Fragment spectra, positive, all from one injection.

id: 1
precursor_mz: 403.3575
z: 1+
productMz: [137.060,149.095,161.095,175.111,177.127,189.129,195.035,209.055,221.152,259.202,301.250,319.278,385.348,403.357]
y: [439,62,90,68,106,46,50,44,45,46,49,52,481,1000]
Ion formula C27H47O2+; adduct and structure open. Eluted at 4.8 min.
Peak assignments: 137.060 C8H9O2+ | 161.095 C11H13O+ | 175.111 C12H15O+ | 177.127 C12H17O+ | 189.129 C13H17O+ | 385.348 C27H45O+ (loss of H2O) | 403.357 precursor
Structure candidates for C27H46O2 [M+H]+, most likely first: delta-Tocopherol, Cc1cc(O)cc2c1OC(C)(CCCC(C)CCCC(C)CCCC(C)C)CC2, p=0.27 | 5Alpha-Cholestan-3Beta-Ol-6-One, CC(C)CCCC(C)C1CCC2C3CC(=O)C4CC(O)CCC4(C)C3CCC12C, p=0.09 | 4-icosylbenzoic acid, CCCCCCCCCCCCCCCCCCCCc1ccc(C(=O)O)cc1, p=0.04 | CC1=CC(=O)C=C(CCC(C)CCCC(C)CCCC(C)CCCC(C)C)C1=O (in silico), p=0.03 | other, p=0.57

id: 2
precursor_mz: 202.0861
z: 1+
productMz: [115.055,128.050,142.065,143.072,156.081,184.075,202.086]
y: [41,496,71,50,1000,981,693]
Level 3: related to the [M+H]+ ion of 2-hydroxy-1-phenyl-5,6,7,8-tetrahydropyrrolizin-3-one, O=C1C(=O)N2CCCC2C1c1ccccc1, with -CH2 (-14.0157 Da). 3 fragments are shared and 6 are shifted. Ion C12H12NO2+, neutral C12H11NO2. Probably one CH2 fewer (demethylated form or lower homolog); the site is not known. Treat the relationship as a lead only. Eluted at 0.4 min.
Peak assignments: 115.055 C9H7+ (loss of C3H5NO2) | 128.050 C9H6N+ (loss of C3H6O2) | 142.065 C10H8N+ (loss of C2H4O2) | 156.081 C11H10N+ (loss of CH2O2) | 184.075 C12H10NO+ (loss of H2O) | 202.086 precursor

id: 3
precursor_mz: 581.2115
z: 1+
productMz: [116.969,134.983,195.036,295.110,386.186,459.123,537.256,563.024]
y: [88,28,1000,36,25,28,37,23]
Best formula C32H31F3N2O3S as [M+H]+; not identified further. Eluted at 0.6 min.

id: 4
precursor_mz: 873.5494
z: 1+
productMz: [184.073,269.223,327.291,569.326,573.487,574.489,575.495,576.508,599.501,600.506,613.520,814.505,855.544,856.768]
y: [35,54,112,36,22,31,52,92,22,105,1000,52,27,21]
[M+H]+ of PI 37:4, C46H81O13P. Eluted at 5.6 min.
Peak assignments: 327.291 C20H39O3+ | 613.520 C40H69O4+

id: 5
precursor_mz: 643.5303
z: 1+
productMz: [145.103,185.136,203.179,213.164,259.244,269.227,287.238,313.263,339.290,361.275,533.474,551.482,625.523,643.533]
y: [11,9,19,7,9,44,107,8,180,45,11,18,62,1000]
Ion formula C41H71O5+; adduct and structure open. Eluted at 7.6 min.
Peak assignments: 203.179 C15H23+ | 213.164 C16H21+ | 259.244 C19H31+ | 269.227 C20H29+ | 287.238 C20H31O+ | 339.290 C21H39O3+ | 361.275 C23H37O3+ | 533.474 C38H61O+ | 551.482 C38H63O2+ (loss of C3H8O3) | 625.523 C41H69O4+ (loss of H2O) | 643.533 precursor

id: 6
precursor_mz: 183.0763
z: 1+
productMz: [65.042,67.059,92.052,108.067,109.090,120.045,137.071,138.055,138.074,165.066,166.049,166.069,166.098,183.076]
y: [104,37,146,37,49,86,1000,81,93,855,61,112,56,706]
Likely formula C8H10N2O3 ([M+H]+, ion C8H11N2O3+). Eluted at 0.4 min.
Peak assignments: 120.045 C7H6NO+ (loss of CH5NO2) | 137.071 C7H9N2O+ (loss of CH2O2) | 138.055 C7H8NO2+ (loss of CH3NO) | 165.066 C8H9N2O2+ (loss of H2O) | 166.049 C8H8NO3+ (loss of NH3) | 183.076 precursor

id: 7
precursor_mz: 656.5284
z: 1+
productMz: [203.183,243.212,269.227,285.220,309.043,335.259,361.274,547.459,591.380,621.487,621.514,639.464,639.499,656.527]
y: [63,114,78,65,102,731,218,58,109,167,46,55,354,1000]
Lipid: DG 18:3_20:4 (C41H66O5, [M+NH4]+). Eluted at 6.9 min.
Peak assignments: 243.212 C18H27+ | 269.227 C20H29+ | 285.220 C20H29O+ | 335.259 C21H35O3+ | 361.274 C23H37O3+ | 621.487 C41H65O4+ (loss of H2O + NH3) | 639.499 C41H67O5+ (loss of NH3) | 656.527 precursor

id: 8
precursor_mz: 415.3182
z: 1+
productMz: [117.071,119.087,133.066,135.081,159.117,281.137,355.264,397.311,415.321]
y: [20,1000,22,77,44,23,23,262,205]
Ion formula C27H43O3+; adduct and structure open. Eluted at 0.8 min.
Peak assignments: 119.087 C9H11+ | 135.081 C9H11O+ | 159.117 C12H15+ | 397.311 C27H41O2+ (loss of H2O) | 415.321 precursor

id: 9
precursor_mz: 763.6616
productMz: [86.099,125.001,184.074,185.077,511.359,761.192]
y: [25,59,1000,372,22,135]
No annotation. Eluted at 7.2 min.

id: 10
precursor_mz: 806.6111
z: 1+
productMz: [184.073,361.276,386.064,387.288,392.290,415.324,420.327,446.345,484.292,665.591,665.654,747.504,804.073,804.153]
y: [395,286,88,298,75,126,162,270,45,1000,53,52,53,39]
Ion formula C47H85NO7P+; adduct and structure open. Eluted at 7.8 min.
Peak assignments: 184.073 C5H15NO4P+ | 361.276 C23H37O3+ | 387.288 C25H39O3+ | 665.591 C45H77O3+

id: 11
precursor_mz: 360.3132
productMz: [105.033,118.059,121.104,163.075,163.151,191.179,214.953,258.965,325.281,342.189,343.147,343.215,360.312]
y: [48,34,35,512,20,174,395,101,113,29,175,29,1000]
Unassigned. Eluted at 0.9 min.

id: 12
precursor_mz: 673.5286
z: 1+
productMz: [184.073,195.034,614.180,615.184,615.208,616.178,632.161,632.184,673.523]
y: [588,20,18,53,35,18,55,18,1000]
sphingomyelin; SM 32:2;O2; C37H73N2O6P; [M+H]+. Eluted at 4.6 min.
Peak assignments: 184.073 C5H15NO4P+ | 673.523 precursor

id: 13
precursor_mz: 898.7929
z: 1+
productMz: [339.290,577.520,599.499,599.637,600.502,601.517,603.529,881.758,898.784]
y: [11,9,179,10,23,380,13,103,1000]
Likely formula C57H100O6 ([M+NH4]+, ion C57H104NO6+). Likely class: Glycerolipids. Eluted at 1.1 min.
Peak assignments: 601.517 C39H69O4+ | 881.758 C57H101O6+ (loss of NH3) | 898.784 precursor

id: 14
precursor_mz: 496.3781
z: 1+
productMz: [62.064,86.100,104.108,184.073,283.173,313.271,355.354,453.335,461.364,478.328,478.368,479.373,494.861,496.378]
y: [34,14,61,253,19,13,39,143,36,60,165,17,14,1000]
Ion formula C25H55NO6P+; adduct and structure open. Eluted at 3.9 min.
Peak assignments: 104.108 C5H14NO+ | 184.073 C5H15NO4P+ | 453.335 C23H50O6P+ (loss of C2H5N) | 478.368 C25H53NO5P+ (loss of H2O) | 496.378 precursor

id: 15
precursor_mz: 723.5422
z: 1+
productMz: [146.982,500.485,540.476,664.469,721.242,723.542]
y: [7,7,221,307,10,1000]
Likely formula C39H77N2O6P ([M+Na]+, ion C39H77N2NaO6P+). Eluted at 5.2 min.
Peak assignments: 664.469 C36H68NNaO6P+ (loss of C3H9N) | 723.542 precursor

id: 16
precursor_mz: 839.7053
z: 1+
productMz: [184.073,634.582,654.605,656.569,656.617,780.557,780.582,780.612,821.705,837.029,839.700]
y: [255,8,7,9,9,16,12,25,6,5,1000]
Fragments are those of a sphingomyelin. Mass fits SM 44:3;O2, C49H95N2O6P, as [M+H]+. Eluted at 7.8 min.
Peak assignments: 184.073 C5H15NO4P+ | 839.700 precursor

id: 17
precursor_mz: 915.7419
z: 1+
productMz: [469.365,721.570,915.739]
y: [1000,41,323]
Ion formula C58H100NaO6+; adduct and structure open. Another ion of the same compound would help confirm this. Eluted at 5.5 min.

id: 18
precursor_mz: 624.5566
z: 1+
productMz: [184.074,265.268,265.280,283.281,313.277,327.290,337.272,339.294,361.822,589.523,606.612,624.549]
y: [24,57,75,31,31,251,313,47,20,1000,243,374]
DG 17:0_18:2, C38H70O5, [M+NH4]+; diacylglycerol by its class-specific fragments. Chain lengths come from the fragments; sn-positions and double-bond positions are open. Eluted at 7.9 min.
Peak assignments: 327.290 C20H39O3+ | 589.523 C38H69O4+ (loss of H2O + NH3)

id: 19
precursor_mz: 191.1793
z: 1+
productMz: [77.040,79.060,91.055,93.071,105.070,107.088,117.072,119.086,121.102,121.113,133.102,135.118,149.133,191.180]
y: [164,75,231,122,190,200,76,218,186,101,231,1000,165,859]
Ion formula C14H23+; adduct and structure open. Eluted at 0.9 min.
Peak assignments: 77.040 C6H5+ | 91.055 C7H7+ | 93.071 C7H9+ (loss of C7H14) | 105.070 C8H9+ (loss of C6H14) | 119.086 C9H11+ (loss of C5H12) | 121.102 C9H13+ (loss of C5H10) | 133.102 C10H13+ (loss of C4H10) | 135.118 C10H15+ (loss of C4H8) | 149.133 C11H17+ (loss of C3H6) | 191.180 precursor

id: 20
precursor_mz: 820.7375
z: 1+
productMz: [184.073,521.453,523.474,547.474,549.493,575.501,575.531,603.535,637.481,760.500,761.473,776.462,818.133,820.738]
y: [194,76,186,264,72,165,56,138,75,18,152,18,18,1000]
The ion is best explained as C51H98NO6+. Eluted at 5.2 min.
Peak assignments: 184.073 C9H12O4+• | 523.474 C33H63O4+ | 547.474 C35H63O4+ | 549.493 C35H65O4+ | 575.501 C37H67O4+ | 575.531 C37H69NO3+• | 603.535 C39H71O4+ | 820.738 precursor

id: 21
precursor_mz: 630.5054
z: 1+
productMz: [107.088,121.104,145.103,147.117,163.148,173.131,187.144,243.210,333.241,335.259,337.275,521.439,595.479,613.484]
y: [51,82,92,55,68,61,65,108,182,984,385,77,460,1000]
Likely formula C39H64O5 ([M+NH4]+, ion C39H68NO5+). Likely class: Glycerolipids. Eluted at 6.6 min.
Peak assignments: 147.117 C11H15+ | 163.148 C12H19+ | 243.210 C18H27+ | 333.241 C21H33O3+ | 335.259 C21H35O3+ | 337.275 C21H37O3+ | 521.439 C36H57O2+ | 613.484 C39H65O5+ (loss of NH3)

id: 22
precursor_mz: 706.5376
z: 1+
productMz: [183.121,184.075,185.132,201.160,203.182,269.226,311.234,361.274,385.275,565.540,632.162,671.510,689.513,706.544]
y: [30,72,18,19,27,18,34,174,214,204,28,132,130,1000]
diacylglycerol; DG 20:4_22:6; C45H68O5; [M+NH4]+. Double-bond positions are not determined. Eluted at 7.1 min.
Peak assignments: 185.132 C14H17+ | 269.226 C20H29+ | 361.274 C23H37O3+ | 385.275 C25H37O3+ | 689.513 C45H69O5+ (loss of NH3) | 706.544 precursor

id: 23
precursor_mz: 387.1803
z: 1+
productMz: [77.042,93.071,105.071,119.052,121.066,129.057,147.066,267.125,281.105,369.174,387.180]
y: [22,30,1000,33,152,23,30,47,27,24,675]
Likely formula C22H26O6 ([M+H]+, ion C22H27O6+). Eluted at 0.5 min.
Peak assignments: 105.071 C8H9+ | 121.066 C8H9O+ | 267.125 C14H19O5+ | 387.180 precursor
Structure candidates for C22H26O6 [M+H]+, most likely first: Cc1ccc(C2OC3COC(c4ccc(C)cc4)OC3C(C(O)CO)O2)cc1, p=0.51 | Cc1ccc(C2OCC(C3OC(c4ccc(C)cc4)OC3C(O)CO)O2)cc1, p=0.05 | Cc1ccc(C2OCC(C(O)C(O)C3COC(c4ccc(C)cc4)O3)O2)cc1, p=0.04 | other, p=0.40

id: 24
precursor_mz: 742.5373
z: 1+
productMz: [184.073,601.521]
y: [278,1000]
Ion formula C41H77NO8P+; adduct and structure open. Likely class: Glycerophospholipids. Eluted at 6.5 min.
Peak assignments: 184.073 C5H15NO4P+ | 601.521 C39H69O4+

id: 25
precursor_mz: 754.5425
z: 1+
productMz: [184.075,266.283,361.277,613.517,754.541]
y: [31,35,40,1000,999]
phosphatidylethanolamine; PE 37:4; C42H76NO8P; [M+H]+. Sum composition; the individual chains are not resolved. Eluted at 6.7 min.
Peak assignments: 613.517 C40H69O4+ | 754.541 precursor

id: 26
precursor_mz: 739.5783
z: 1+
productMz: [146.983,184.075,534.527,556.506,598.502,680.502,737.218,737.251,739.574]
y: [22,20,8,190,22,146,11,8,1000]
Likely formula C40H81N2O6P ([M+Na]+, ion C40H81N2NaO6P+). Eluted at 5.7 min.
Peak assignments: 680.502 C37H72NNaO6P+ (loss of C3H9N) | 739.574 precursor

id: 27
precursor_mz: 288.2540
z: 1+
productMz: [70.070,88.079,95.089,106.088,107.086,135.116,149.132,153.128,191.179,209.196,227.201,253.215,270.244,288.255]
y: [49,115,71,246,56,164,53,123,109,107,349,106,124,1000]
Ion formula C16H34NO3+; adduct and structure open. Likely class: Fatty Acyls. Eluted at 1.0 min.
Peak assignments: 106.088 C4H12NO2+ | 107.086 C8H11+ | 135.116 C10H15+ | 149.132 C11H17+ | 153.128 C10H17O+ | 191.179 C14H23+ (loss of C2H11NO3) | 227.201 C14H27O2+ (loss of C2H7NO) | 270.244 C16H32NO2+ (loss of H2O) | 288.255 precursor

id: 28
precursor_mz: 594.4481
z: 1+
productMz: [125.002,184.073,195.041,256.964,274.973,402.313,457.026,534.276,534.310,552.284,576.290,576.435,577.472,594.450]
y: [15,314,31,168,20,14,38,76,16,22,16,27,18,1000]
lysophosphatidylcholine; LPC 23:0; C31H64NO7P; [M+H]+. Eluted at 4.5 min.
Peak assignments: 184.073 C5H15NO4P+ | 402.313 C22H45NO3P+ | 594.450 precursor

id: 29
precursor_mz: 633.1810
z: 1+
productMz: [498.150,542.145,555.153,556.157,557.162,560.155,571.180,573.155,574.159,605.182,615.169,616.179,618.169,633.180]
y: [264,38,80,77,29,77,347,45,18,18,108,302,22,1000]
Formula C36H21FN8O3 ([M+H]+), rings plus double bonds: 30. No structure assigned. Eluted at 3.0 min.
Peak assignments: 542.145 C35H17FN5O+ (loss of CH5N3O2) | 560.155 C35H19FN5O2+ (loss of CH3N3O) | 571.180 C35H20FN8+ (loss of CH2O3) | 573.155 C34H19N7O3+• | 605.182 C35H22FN8O2+ (loss of CO) | 615.169 C36H20FN8O2+ (loss of H2O) | 616.179 C36H21FN8O2+• | 633.180 precursor

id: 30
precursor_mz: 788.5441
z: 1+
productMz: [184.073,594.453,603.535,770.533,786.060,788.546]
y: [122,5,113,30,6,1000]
[M+H]+ of PS 36:2, C42H78NO10P (rule-based lipid annotation). Eluted at 4.4 min.
Peak assignments: 594.453 C31H65NO7P+ | 603.535 C39H71O4+ | 770.533 C42H77NO9P+ (loss of H2O) | 788.546 precursor

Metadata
Species named by the depositors: Homo sapiens/Rattus norvegicus
Method: QTOF positive mode
Data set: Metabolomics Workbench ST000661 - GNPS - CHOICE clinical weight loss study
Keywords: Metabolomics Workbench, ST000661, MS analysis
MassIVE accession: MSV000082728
